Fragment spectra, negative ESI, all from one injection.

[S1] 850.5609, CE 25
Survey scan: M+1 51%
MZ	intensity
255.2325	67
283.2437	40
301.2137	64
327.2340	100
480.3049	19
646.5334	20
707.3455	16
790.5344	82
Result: [M+HCOO]- of PC 16:0_22:6, C46H80NO8P (rule-based lipid annotation). tR 1313 s.
Assigned peaks: 646.5334: C40H73NO3P- | 283.2437: C21H31- | 255.2325: C16H31O2-

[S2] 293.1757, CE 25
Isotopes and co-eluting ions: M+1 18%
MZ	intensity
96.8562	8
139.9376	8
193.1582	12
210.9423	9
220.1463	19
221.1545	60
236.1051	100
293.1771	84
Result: Ion C17H25O4-, likely [M-H]- of C17H26O4; structure open. Confidence 0.97. tR 1325 s.
Assigned peaks: 293.1771: precursor | 236.1051: C13H16O4-• | 221.1545: C14H21O2- | 220.1463: C14H20O2-•
Possible structures for C17H26O4 [M-H]- (probability): CC(C)(C)C1=CC(O)(CCC(=O)O)C=C(C(C)(C)C)C1=O, p=36% | CCOC(=O)C1=CC(O)(C(C)(C)C)C(=O)C(C(C)(C)C)=C1, p=4% | (3,5-ditert-butyl-4-hydroxyphenyl) 3-hydroxypropanoate, CC(C)(C)c1cc(OC(=O)CCO)cc(C(C)(C)C)c1O, p=4% | not listed, p=56%

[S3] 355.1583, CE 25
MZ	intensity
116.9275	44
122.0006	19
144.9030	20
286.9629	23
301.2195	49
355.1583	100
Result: Unknown. tR 1330 s.

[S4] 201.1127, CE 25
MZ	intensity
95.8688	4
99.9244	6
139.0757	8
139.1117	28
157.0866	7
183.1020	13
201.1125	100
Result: Ion formula C10H17O4-; adduct and structure open. Confidence 0.92. tR 1326 s.
Assigned peaks: 201.1125: precursor | 183.1020: C10H15O3- | 157.0866: C8H13O3- | 139.1117: C9H15O- | 139.0757: C8H11O2-

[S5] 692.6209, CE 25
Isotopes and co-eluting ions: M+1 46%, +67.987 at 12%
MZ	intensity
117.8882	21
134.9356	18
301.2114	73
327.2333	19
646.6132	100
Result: Ion formula C43H82NO5-; adduct and structure open. Confidence 0.93. tR 1322 s.
Assigned peaks: 646.6132: C42H80NO3- | 327.2333: C22H31O2-

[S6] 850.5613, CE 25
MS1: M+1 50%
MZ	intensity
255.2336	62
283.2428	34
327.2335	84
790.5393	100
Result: Lipid PC 38:6 (C46H80NO8P, [M+HCOO]-); chains and positions are not fixed. Confidence 0.98. tR 1306 s.
Assigned peaks: 790.5393: C45H77NO8P- | 327.2335: C22H31O2- | 283.2428: C21H31- | 255.2336: C16H31O2-

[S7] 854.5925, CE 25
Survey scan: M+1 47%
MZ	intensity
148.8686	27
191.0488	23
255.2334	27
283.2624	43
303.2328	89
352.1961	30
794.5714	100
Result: Fragments are those of a phosphatidylcholine. Mass fits PC 18:0_20:4, C46H84NO8P, as [M+HCOO]-. tR 1313 s.
Assigned peaks: 794.5714: C45H81NO8P- | 303.2328: C20H31O2- | 255.2334: C16H31O2-

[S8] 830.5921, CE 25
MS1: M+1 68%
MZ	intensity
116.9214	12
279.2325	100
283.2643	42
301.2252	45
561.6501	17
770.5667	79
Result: PC 18:0_18:2, C44H84NO8P, [M+HCOO]-; phosphatidylcholine by its class-specific fragments. tR 1313 s.
Assigned peaks: 283.2643: C18H35O2- | 279.2325: C18H31O2-

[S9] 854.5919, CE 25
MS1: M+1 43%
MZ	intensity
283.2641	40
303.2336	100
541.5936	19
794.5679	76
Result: Ion C47H85NO10P-, likely [M+HCOO]- of C46H84NO8P; structure open. Confidence 0.96. tR 1307 s.
Assigned peaks: 794.5679: C45H81NO8P- | 303.2336: C20H31O2- | 283.2641: C18H35O2-

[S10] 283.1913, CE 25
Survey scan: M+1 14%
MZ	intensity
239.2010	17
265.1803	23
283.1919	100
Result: Ion formula C16H27O4-; adduct and structure open. Confidence 0.91. tR 1314 s.
Assigned peaks: 283.1919: precursor | 265.1803: C16H25O3- | 239.2010: C15H27O2-

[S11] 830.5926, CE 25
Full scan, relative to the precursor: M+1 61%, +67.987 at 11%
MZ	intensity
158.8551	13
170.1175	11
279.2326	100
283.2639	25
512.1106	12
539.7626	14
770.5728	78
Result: Fragments are those of a phosphatidylcholine. Mass fits PC 18:0_18:2, C44H84NO8P, as [M+HCOO]-. Double-bond positions are not determined. tR 1305 s.
Assigned peaks: 283.2639: C18H35O2- | 279.2326: C18H31O2-

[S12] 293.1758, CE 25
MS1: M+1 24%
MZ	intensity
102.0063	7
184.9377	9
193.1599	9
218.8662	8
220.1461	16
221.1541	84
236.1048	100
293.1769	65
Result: Ion formula C17H25O4-; adduct and structure open. Confidence 1.00. tR 1311 s.
Assigned peaks: 293.1769: precursor | 236.1048: C13H16O4-• | 221.1541: C14H21O2- | 220.1461: C14H20O2-• | 193.1599: C13H21O-

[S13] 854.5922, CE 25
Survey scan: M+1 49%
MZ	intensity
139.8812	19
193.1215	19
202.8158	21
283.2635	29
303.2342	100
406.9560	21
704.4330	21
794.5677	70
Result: Level 3: PC 18:0_20:4 | C46H84NO8P | [M+HCOO]-. tR 1299 s.
Assigned peaks: 794.5677: C45H81NO8P- | 283.2635: C18H35O2-

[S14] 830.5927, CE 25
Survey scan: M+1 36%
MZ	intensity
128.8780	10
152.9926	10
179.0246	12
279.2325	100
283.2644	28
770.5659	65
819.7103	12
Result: Head-group and chain ions give phosphatidylcholine: PC 18:0_18:2, C44H84NO8P, [M+HCOO]-. tR 1298 s.
Assigned peaks: 283.2644: C18H35O2- | 279.2325: C18H31O2-

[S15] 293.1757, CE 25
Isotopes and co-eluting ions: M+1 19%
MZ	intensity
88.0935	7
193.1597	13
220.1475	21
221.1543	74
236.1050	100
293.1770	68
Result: Ion C17H25O4-, likely [M-H]- of C17H26O4; structure open. Confidence 0.98. tR 1318 s.
Assigned peaks: 293.1770: precursor | 236.1050: C13H16O4-• | 221.1543: C14H21O2- | 220.1475: C14H20O2-• | 193.1597: C13H21O-
Possible structures for C17H26O4 [M-H]- (probability): CC(C)(C)C1=CC(O)(CCC(=O)O)C=C(C(C)(C)C)C1=O, p=37% | CCOC(=O)C1=CC(O)(C(C)(C)C)C(=O)C(C(C)(C)C)=C1, p=4% | (3,5-ditert-butyl-4-hydroxyphenyl) 3-hydroxypropanoate, CC(C)(C)c1cc(OC(=O)CCO)cc(C(C)(C)C)c1O, p=4% | not listed, p=55%

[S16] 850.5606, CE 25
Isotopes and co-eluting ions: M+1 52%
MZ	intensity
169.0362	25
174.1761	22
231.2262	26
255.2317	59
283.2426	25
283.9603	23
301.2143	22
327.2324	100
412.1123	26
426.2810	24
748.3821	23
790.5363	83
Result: Lipid: PC 16:0_22:6 (C46H80NO8P, [M+HCOO]-). tR 1328 s.
Assigned peaks: 790.5363: C45H77NO8P- | 426.2810: C30H36NO- | 327.2324: C22H31O2- | 283.2426: C21H31- | 255.2317: C16H31O2-

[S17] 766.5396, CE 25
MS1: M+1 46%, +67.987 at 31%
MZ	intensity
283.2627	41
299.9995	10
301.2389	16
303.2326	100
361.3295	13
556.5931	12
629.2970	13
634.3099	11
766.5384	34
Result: Ion C43H77NO8P-, likely [M-H]- of C43H78NO8P; structure open. Likely class: Glycerophospholipids. Confidence 0.95. tR 1317 s.
Assigned peaks: 766.5384: precursor | 303.2326: C20H31O2- | 301.2389: C17H33O4-

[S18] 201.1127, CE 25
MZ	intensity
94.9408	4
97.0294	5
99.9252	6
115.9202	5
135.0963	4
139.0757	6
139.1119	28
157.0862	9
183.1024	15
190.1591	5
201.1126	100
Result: Ion formula C10H17O4-; adduct and structure open. Likely class: Fatty Acyls. Confidence 0.92. tR 1305 s.
Assigned peaks: 201.1126: precursor | 183.1024: C10H15O3- | 157.0862: C8H13O3- | 139.1119: C9H15O- | 139.0757: C8H11O2- | 97.0294: C5H5O2-

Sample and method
Organism or sample type: Mus musculus
Instrument: Thermo Q Exactive Plus Orbitrap
Method: negative mode, reversed phase C18
Treatment: 24 h fasting, no NAC
Genotype: wild type
Material: liver
Sample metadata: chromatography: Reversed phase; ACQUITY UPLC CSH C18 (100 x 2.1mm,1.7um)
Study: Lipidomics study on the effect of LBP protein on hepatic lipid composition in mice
